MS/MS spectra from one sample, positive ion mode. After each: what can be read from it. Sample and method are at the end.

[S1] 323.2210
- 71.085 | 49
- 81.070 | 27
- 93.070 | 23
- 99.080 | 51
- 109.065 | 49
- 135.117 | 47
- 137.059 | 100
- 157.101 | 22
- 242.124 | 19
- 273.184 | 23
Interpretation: Composition C19H31O4+; not identified further. Retention time: 5.2 min.
Peak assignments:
71.085 = C5H11+
81.070 = C6H9+
93.070 = C7H9+
99.080 = C6H11O+
109.065 = C7H9O+
135.117 = C10H15+
137.059 = C8H9O2+
157.101 = C12H13+
273.184 = C18H25O2+ (loss of CH6O2)

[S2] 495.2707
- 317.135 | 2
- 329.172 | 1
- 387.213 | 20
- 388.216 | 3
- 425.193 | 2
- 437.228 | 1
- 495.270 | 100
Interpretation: Ion C28H40NaO6+, likely [M+Na]+ of C28H40O6; structure open. Retention time: 5.2 min.
Peak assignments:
317.135 = C16H22NaO5+
387.213 = C21H32NaO5+
425.193 = C23H30NaO6+ (loss of C5H10)
437.228 = C25H34NaO5+ (loss of C3H6O)
495.270 = precursor

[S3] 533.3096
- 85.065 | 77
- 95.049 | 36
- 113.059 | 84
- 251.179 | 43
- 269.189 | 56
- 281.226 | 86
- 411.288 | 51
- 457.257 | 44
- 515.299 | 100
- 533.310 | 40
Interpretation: Composition C30H45O8+; not identified further. Retention time: 5.2 min.
Peak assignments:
85.065 = C5H9O+
95.049 = C6H7O+
113.059 = C6H9O2+
251.179 = C19H23+
269.189 = C19H25O+
281.226 = C21H29+
411.288 = C27H39O3+
457.257 = C27H37O6+ (loss of C3H8O2)
515.299 = C30H43O7+ (loss of H2O)
533.310 = precursor

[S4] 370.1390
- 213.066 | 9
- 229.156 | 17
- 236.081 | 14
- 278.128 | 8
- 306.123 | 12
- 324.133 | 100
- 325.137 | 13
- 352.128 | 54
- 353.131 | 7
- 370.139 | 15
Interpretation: Ion C19H20N3O5+, likely [M+H]+ of C19H19N3O5; structure open. Retention time: 5.2 min.
Peak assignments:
213.066 = C12H9N2O2+
236.081 = C14H10N3O+
278.128 = C17H16N3O+ (loss of C2H4O4)
306.123 = C18H16N3O2+ (loss of CH2O2 + H2O)
324.133 = C18H18N3O3+ (loss of CH2O2)
352.128 = C19H18N3O4+ (loss of H2O)
370.139 = precursor

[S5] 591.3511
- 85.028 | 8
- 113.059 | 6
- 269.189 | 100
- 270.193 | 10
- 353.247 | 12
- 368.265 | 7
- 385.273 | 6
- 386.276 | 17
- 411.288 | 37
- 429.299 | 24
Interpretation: Ion C33H51O9+, likely [M+H]+ of C33H50O9; structure open. Likely class: Steroids and steroid derivatives. Retention time: 5.3 min.
Peak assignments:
85.028 = C4H5O2+
113.059 = C6H9O2+
269.189 = C19H25O+
353.247 = C24H33O2+
385.273 = C25H37O3+
411.288 = C27H39O3+
429.299 = C27H41O4+

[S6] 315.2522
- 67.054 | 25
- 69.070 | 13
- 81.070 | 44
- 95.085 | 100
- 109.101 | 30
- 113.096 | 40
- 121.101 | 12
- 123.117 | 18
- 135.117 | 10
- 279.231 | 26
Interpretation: Ion C18H35O4+, likely [M+H]+ of C18H34O4; structure open. Likely class: Fatty Acyls. Retention time: 5.3 min.
Peak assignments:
67.054 = C5H7+
69.070 = C5H9+
81.070 = C6H9+
95.085 = C7H11+
109.101 = C8H13+
113.096 = C7H13O+
123.117 = C9H15+
135.117 = C10H15+
279.231 = C18H31O2+ (loss of 2 H2O)

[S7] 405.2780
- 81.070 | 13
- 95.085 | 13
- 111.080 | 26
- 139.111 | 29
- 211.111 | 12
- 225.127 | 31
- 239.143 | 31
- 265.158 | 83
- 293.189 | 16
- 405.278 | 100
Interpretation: Best ion formula, uncertain: C28H37O2+. Retention time: 5.3 min.
Peak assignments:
81.070 = C6H9+
95.085 = C7H11+
111.080 = C7H11O+
139.111 = C9H15O+
211.111 = C15H15O+
225.127 = C16H17O+
239.143 = C17H19O+
265.158 = C19H21O+
293.189 = C21H25O+
405.278 = precursor

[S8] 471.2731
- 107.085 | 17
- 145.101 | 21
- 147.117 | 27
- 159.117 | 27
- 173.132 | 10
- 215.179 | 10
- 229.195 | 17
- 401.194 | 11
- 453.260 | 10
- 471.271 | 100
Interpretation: Composition C28H39O6+; not identified further. Retention time: 5.4 min.
Peak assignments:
107.085 = C8H11+
145.101 = C11H13+
147.117 = C11H15+
159.117 = C12H15+
173.132 = C13H17+
215.179 = C16H23+
229.195 = C17H25+
401.194 = C23H29O6+ (loss of C5H10)
471.271 = precursor

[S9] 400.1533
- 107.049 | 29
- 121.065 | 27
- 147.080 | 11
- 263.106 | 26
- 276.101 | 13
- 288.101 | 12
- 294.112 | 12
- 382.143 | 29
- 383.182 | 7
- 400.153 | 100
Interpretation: Best ion formula, uncertain: C25H22NO4+. Retention time: 5.4 min.
Peak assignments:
107.049 = C7H7O+
121.065 = C8H9O+
147.080 = C10H11O+
263.106 = C18H15O2+
276.101 = C18H14NO2+
288.101 = C19H14NO2+
294.112 = C18H16NO3+
382.143 = C25H20NO3+ (loss of H2O)
400.153 = precursor

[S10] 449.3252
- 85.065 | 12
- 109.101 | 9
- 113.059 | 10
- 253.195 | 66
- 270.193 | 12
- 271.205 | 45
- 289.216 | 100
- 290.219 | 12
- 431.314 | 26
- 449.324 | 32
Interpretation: Ion C27H45O5+, likely [M+H]+ of C27H44O5; structure open. Likely class: Steroids and steroid derivatives. Retention time: 5.4 min.
Peak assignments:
85.065 = C5H9O+
109.101 = C8H13+
113.059 = C6H9O2+
271.205 = C19H27O+
289.216 = C19H29O2+
431.314 = C27H43O4+ (loss of H2O)
449.324 = precursor

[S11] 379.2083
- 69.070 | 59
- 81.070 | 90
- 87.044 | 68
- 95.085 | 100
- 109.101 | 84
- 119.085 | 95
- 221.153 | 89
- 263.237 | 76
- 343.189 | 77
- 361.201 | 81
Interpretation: Composition C19H32NaO6+; not identified further. This ion alone may not settle the call. Retention time: 5.4 min.
Peak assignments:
69.070 = C5H9+
81.070 = C6H9+
87.044 = C4H7O2+
95.085 = C7H11+
109.101 = C8H13+
119.085 = C9H11+
221.153 = C14H21O2+

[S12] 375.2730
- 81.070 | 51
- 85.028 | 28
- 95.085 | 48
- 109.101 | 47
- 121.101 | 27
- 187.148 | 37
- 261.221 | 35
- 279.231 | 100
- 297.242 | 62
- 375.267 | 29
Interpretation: Ion C20H39O6+, likely [M+H]+ of C20H38O6; structure open. Likely class: Fatty Acyls. Retention time: 5.4 min.
Peak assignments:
81.070 = C6H9+
85.028 = C4H5O2+
95.085 = C7H11+
109.101 = C8H13+
187.148 = C14H19+
261.221 = C18H29O+
279.231 = C18H31O2+ (loss of C2H8O4)
297.242 = C18H33O3+ (loss of C2H6O3)

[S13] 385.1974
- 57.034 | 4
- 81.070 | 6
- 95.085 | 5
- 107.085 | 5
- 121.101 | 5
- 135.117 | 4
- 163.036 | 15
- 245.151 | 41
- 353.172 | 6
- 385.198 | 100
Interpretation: Ion C21H30NaO5+, likely [M+Na]+ of C21H30O5; structure open. Retention time: 5.5 min.
Peak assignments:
57.034 = C3H5O+
81.070 = C6H9+
95.085 = C7H11+
107.085 = C8H11+
135.117 = C10H15+
163.036 = C7H8NaO3+
245.151 = C14H22NaO2+
353.172 = C20H26NaO4+ (loss of CH4O)
385.198 = precursor

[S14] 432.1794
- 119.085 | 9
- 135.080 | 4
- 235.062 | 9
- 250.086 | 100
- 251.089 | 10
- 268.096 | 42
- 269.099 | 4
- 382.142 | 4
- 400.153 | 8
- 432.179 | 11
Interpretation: Composition C26H26NO5+; not identified further. Retention time: 5.6 min.
Peak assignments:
119.085 = C9H11+
250.086 = C16H12NO2+
268.096 = C16H14NO3+
382.142 = C25H20NO3+ (loss of CH6O2)
400.153 = C25H22NO4+ (loss of CH4O)
432.179 = precursor

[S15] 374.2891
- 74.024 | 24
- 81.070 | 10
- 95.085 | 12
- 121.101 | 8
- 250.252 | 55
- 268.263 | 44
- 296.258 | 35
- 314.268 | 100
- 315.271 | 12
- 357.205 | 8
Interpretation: Ion C20H40NO5+, likely [M+H]+ of C20H39NO5; structure open. Likely class: Carboxylic acids and derivatives. Retention time: 5.6 min.
Peak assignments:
74.024 = C2H4NO2+
81.070 = C6H9+
95.085 = C7H11+
250.252 = C17H32N+
268.263 = C17H34NO+
296.258 = C18H34NO2+ (loss of C2H6O3)
314.268 = C18H36NO3+ (loss of C2H4O2)
Possible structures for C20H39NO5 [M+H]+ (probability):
CCCCCCCCCCCCCC(CC(O)C(N)C(=O)O)OC(C)=O (in silico), p=0.12
other, p=0.88

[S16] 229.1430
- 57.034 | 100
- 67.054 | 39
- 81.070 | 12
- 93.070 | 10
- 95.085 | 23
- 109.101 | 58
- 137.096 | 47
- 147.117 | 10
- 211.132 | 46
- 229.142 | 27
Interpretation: Ion C12H21O4+, likely [M+H]+ of C12H20O4; structure open. Retention time: 5.6 min.
Peak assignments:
57.034 = C3H5O+
67.054 = C5H7+
81.070 = C6H9+
93.070 = C7H9+
95.085 = C7H11+
109.101 = C8H13+
137.096 = C9H13O+ (loss of C3H8O3)
147.117 = C11H15+ (loss of CH6O4)
211.132 = C12H19O3+ (loss of H2O)
229.142 = precursor

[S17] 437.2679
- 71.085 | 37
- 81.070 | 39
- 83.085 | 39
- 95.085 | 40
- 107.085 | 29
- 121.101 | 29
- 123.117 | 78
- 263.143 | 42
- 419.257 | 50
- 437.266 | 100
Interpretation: Composition C28H37O4+; not identified further. Retention time: 5.6 min.
Peak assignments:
71.085 = C5H11+
81.070 = C6H9+
83.085 = C6H11+
95.085 = C7H11+
107.085 = C8H11+
123.117 = C9H15+
263.143 = C19H19O+
419.257 = C28H35O3+ (loss of H2O)
437.266 = precursor

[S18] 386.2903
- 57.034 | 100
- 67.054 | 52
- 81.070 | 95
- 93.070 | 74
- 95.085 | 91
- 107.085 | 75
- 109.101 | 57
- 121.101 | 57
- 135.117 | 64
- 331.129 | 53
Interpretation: Ion C21H40NO5+, likely [M+NH4]+ of C21H36O5; structure open. Likely class: Fatty Acyls. Retention time: 5.6 min.
Peak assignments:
57.034 = C3H5O+
67.054 = C5H7+
81.070 = C6H9+
93.070 = C7H9+
95.085 = C7H11+
107.085 = C8H11+
109.101 = C8H13+
135.117 = C10H15+

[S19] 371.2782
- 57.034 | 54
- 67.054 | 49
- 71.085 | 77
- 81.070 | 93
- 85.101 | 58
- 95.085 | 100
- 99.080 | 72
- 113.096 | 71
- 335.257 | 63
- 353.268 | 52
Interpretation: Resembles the [M+H]+ spectrum of FA 18:1;O2 (m/z 315.2530); the precursor differs by +C3H4O. Formula C21H38O5, [M+H]+. The link is tentative. Retention time: 5.6 min.
Peak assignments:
67.054 = C5H7+
71.085 = C5H11+
81.070 = C6H9+
85.101 = C6H13+
95.085 = C7H11+
99.080 = C6H11O+
113.096 = C7H13O+
335.257 = C21H35O3+ (loss of 2 H2O)

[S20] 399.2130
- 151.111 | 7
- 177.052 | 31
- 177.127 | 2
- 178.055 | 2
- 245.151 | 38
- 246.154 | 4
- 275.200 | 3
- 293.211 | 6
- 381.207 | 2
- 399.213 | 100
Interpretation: Ion C22H32NaO5+, likely [M+Na]+ of C22H32O5; structure open. Retention time: 5.7 min.
Peak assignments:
151.111 = C10H15O+
177.052 = C8H10NaO3+
177.127 = C12H17O+
245.151 = C14H22NaO2+
275.200 = C18H27O2+
293.211 = C18H29O3+
399.213 = precursor

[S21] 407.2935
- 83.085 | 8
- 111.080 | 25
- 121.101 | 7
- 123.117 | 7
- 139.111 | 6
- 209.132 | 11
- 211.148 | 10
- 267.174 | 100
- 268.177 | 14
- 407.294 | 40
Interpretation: Best ion formula, uncertain: C28H39O2+. Retention time: 5.7 min.
Peak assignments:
83.085 = C6H11+
111.080 = C7H11O+
123.117 = C9H15+
139.111 = C9H15O+
209.132 = C16H17+
211.148 = C16H19+
267.174 = C19H23O+
407.294 = precursor

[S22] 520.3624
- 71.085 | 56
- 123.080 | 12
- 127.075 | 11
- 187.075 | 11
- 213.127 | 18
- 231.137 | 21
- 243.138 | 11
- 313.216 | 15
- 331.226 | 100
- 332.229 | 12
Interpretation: Best ion formula, uncertain: C30H50NO6+. This ion alone may not settle the call. Retention time: 5.7 min.
Peak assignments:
71.085 = C5H11+
123.080 = C8H11O+
127.075 = C7H11O2+
187.075 = C12H11O2+
213.127 = C15H17O+
231.137 = C15H19O2+
243.138 = C16H19O2+
313.216 = C21H29O2+
331.226 = C21H31O3+

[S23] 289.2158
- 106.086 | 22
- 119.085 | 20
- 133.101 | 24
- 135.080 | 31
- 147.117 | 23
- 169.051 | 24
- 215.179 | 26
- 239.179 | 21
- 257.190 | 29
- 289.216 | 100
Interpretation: Composition C19H29O2+; not identified further. Retention time: 5.7 min.
Peak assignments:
119.085 = C9H11+
133.101 = C10H13+
135.080 = C9H11O+
147.117 = C11H15+
215.179 = C16H23+ (loss of C3H6O2)
239.179 = C18H23+ (loss of CH6O2)
257.190 = C18H25O+ (loss of CH4O)
289.216 = precursor

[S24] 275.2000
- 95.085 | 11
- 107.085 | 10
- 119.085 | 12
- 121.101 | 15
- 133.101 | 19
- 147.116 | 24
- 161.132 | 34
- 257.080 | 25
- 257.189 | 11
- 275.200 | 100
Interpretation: Composition C18H27O2+; not identified further. Likely class: Fatty Acyls. Retention time: 5.7 min.
Peak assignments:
95.085 = C7H11+
107.085 = C8H11+
119.085 = C9H11+
133.101 = C10H13+
147.116 = C11H15+
161.132 = C12H17+
257.189 = C18H25O+ (loss of H2O)
275.200 = precursor

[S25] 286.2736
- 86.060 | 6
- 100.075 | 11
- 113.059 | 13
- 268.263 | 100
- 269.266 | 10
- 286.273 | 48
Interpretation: Ion C17H36NO2+, likely [M+H]+ of C17H35NO2; structure open. Retention time: 5.8 min.
Peak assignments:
86.060 = C4H8NO+
100.075 = C5H10NO+
113.059 = C6H9O2+
268.263 = C17H34NO+ (loss of H2O)
286.273 = precursor

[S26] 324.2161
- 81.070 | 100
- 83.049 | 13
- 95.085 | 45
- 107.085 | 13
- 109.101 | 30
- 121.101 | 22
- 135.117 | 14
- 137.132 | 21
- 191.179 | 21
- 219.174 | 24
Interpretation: Composition C18H30NO4+; not identified further. Likely class: Prenol lipids. Retention time: 5.8 min.
Peak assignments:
81.070 = C6H9+
83.049 = C5H7O+
95.085 = C7H11+
107.085 = C8H11+
109.101 = C8H13+
135.117 = C10H15+
137.132 = C10H17+
191.179 = C14H23+
219.174 = C15H23O+

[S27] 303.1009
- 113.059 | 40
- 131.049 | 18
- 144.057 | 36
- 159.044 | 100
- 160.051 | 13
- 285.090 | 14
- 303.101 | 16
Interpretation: Ion C20H15O3+, likely [M+H]+ of C20H14O3; structure open. Retention time: 5.8 min.
Peak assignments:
131.049 = C9H7O+
144.057 = C10H8O+•
159.044 = C10H7O2+
160.051 = C10H8O2+•
285.090 = C20H13O2+ (loss of H2O)
303.101 = precursor
Possible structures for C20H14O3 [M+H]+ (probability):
1-(2-hydroxynaphthalen-1-yl)naphthalene-2,7-diol, Oc1ccc2ccc(O)c(-c3c(O)ccc4ccccc34)c2c1, p=0.06
5-(5-hydroxynaphthalen-1-yl)oxynaphthalen-1-ol, Oc1cccc2c(Oc3cccc4c(O)cccc34)cccc12, p=0.05
1-(2-hydroxynaphthalen-1-yl)naphthalene-2,6-diol, Oc1ccc2c(-c3c(O)ccc4ccccc34)c(O)ccc2c1 (in silico), p=0.03
other, p=0.86

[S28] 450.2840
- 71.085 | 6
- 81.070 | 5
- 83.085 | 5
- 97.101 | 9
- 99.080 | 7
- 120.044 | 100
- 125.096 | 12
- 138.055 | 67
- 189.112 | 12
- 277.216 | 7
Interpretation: Ion C25H40NO6+, likely [M+H]+ of C25H39NO6; structure open. Retention time: 5.8 min.
Peak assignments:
71.085 = C5H11+
81.070 = C6H9+
83.085 = C6H11+
97.101 = C7H13+
99.080 = C6H11O+
120.044 = C7H6NO+
125.096 = C8H13O+
138.055 = C7H8NO2+
189.112 = C9H17O4+
277.216 = C18H29O2+

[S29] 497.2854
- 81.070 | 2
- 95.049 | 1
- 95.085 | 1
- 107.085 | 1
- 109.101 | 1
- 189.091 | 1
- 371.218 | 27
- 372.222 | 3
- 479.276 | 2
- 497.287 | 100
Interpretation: Ion C28H42NaO6+, likely [M+Na]+ of C28H42O6; structure open. Retention time: 5.8 min.
Peak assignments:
81.070 = C6H9+
95.085 = C7H11+
371.218 = C21H32NaO4+
479.276 = C28H40NaO5+ (loss of H2O)
497.287 = precursor

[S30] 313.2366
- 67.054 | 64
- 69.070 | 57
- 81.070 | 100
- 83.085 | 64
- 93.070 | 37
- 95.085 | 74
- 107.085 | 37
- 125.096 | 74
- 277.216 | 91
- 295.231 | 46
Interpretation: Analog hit: FA 18:2;O3 | [M+H-H2O]+ | delta +2.0157 | +H2. Ion formula C18H33O4+. The link is tentative. Retention time: 5.9 min.
Peak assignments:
67.054 = C5H7+
69.070 = C5H9+
81.070 = C6H9+
83.085 = C6H11+
93.070 = C7H9+
95.085 = C7H11+
107.085 = C8H11+
125.096 = C8H13O+
277.216 = C18H29O2+ (loss of 2 H2O)

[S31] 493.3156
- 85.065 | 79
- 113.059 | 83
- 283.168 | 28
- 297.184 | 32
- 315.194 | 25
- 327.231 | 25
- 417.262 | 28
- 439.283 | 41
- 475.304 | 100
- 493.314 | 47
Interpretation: Best ion formula, uncertain: C28H45O7+. This ion alone may not settle the call. Retention time: 5.9 min.
Peak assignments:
85.065 = C5H9O+
113.059 = C6H9O2+
315.194 = C20H27O3+
327.231 = C22H31O2+
417.262 = C25H37O5+ (loss of C3H8O2)
439.283 = C28H39O4+ (loss of 3 H2O)
475.304 = C28H43O6+ (loss of H2O)
493.314 = precursor

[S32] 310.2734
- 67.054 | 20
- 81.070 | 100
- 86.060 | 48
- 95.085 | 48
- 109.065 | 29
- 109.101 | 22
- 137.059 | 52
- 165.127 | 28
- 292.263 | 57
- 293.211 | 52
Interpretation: Composition C19H36NO2+; not identified further. Retention time: 5.9 min.
Peak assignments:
67.054 = C5H7+
81.070 = C6H9+
86.060 = C4H8NO+
95.085 = C7H11+
109.065 = C7H9O+
109.101 = C8H13+
137.059 = C8H9O2+
165.127 = C11H17O+
292.263 = C19H34NO+ (loss of H2O)

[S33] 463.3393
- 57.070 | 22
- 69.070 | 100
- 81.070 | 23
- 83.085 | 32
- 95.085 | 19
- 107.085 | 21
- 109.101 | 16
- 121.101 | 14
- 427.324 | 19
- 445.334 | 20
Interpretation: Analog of Ergosterol peroxide (CC(C)C(C)C=CC(C)C1CCC2C1(C)CCC1C23C=CC2(CC(O)CCC12C)OO3); mass difference +34.0055, +H2O2. Ion C28H47O5+, neutral C28H46O5. The scaffold is a hypothesis. Retention time: 6.0 min.
Peak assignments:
57.070 = C4H9+
69.070 = C5H9+
81.070 = C6H9+
83.085 = C6H11+
95.085 = C7H11+
107.085 = C8H11+
109.101 = C8H13+

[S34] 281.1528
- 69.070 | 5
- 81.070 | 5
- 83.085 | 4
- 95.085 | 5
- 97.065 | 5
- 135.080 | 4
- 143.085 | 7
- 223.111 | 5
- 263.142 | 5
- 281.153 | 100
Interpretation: Composition C19H21O2+; not identified further. Retention time: 6.0 min.
Peak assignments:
69.070 = C5H9+
81.070 = C6H9+
83.085 = C6H11+
95.085 = C7H11+
97.065 = C6H9O+
135.080 = C9H11O+
143.085 = C11H11+
223.111 = C16H15O+ (loss of C3H6O)
263.142 = C19H19O+ (loss of H2O)
281.153 = precursor

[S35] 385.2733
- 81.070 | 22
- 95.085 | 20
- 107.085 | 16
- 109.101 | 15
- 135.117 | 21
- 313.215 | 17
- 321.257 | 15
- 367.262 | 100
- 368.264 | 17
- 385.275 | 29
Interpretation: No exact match. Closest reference: Methyl Deoxycholate, COC(=O)CCC(C)C1CCC2C3CCC4CC(O)CCC4(C)C3CC(O)C12C ([M+H-H2O]+ 389.3050), shifted by -4.0313 (-H4). Ion formula C25H37O3+. The scaffold is a hypothesis. Retention time: 6.0 min.
Peak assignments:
81.070 = C6H9+
95.085 = C7H11+
107.085 = C8H11+
109.101 = C8H13+
135.117 = C10H15+
321.257 = C24H33+ (loss of CH2O2 + H2O)
367.262 = C25H35O2+ (loss of H2O)
385.275 = precursor

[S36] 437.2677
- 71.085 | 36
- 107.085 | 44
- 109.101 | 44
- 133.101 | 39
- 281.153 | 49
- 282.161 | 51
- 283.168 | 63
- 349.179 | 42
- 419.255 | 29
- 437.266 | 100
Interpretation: Composition C28H37O4+; not identified further. Retention time: 6.1 min.
Peak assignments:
71.085 = C5H11+
107.085 = C8H11+
109.101 = C8H13+
133.101 = C10H13+
281.153 = C19H21O2+
282.161 = C19H22O2+•
283.168 = C19H23O2+
349.179 = C23H25O3+ (loss of C5H12O)
437.266 = precursor

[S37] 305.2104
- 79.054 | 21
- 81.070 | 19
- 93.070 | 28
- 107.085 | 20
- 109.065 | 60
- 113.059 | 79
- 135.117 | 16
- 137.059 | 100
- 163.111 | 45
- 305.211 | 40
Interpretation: Composition C19H29O3+; not identified further. Retention time: 6.2 min.
Peak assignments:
79.054 = C6H7+
81.070 = C6H9+
93.070 = C7H9+
107.085 = C8H11+
109.065 = C7H9O+
113.059 = C6H9O2+
135.117 = C10H15+
137.059 = C8H9O2+
163.111 = C11H15O+
305.211 = precursor

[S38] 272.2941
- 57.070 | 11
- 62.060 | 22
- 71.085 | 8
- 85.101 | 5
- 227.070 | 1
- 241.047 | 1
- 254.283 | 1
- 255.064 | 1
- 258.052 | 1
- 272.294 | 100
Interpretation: Ion C17H38NO+, likely [M+H]+ of C17H37NO; structure open. Retention time: 6.2 min.
Peak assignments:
57.070 = C4H9+
62.060 = C2H8NO+
71.085 = C5H11+
85.101 = C6H13+
272.294 = precursor
Possible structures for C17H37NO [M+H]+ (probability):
CCCCCCCCCCCCCC(C)NCCO (in silico), p=0.12
2-pentadecoxyethanamine, CCCCCCCCCCCCCCCOCCN, p=0.10
other, p=0.78

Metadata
Species: Alternaria
Acquired on: Q Exactive
Study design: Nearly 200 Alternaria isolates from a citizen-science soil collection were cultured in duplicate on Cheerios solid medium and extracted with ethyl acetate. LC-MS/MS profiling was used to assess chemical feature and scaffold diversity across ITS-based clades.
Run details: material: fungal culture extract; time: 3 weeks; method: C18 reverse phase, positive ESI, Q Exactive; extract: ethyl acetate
Study: Chemical and Genetic Fungal Diversity
Tags: LCMS, ALTERNARIA
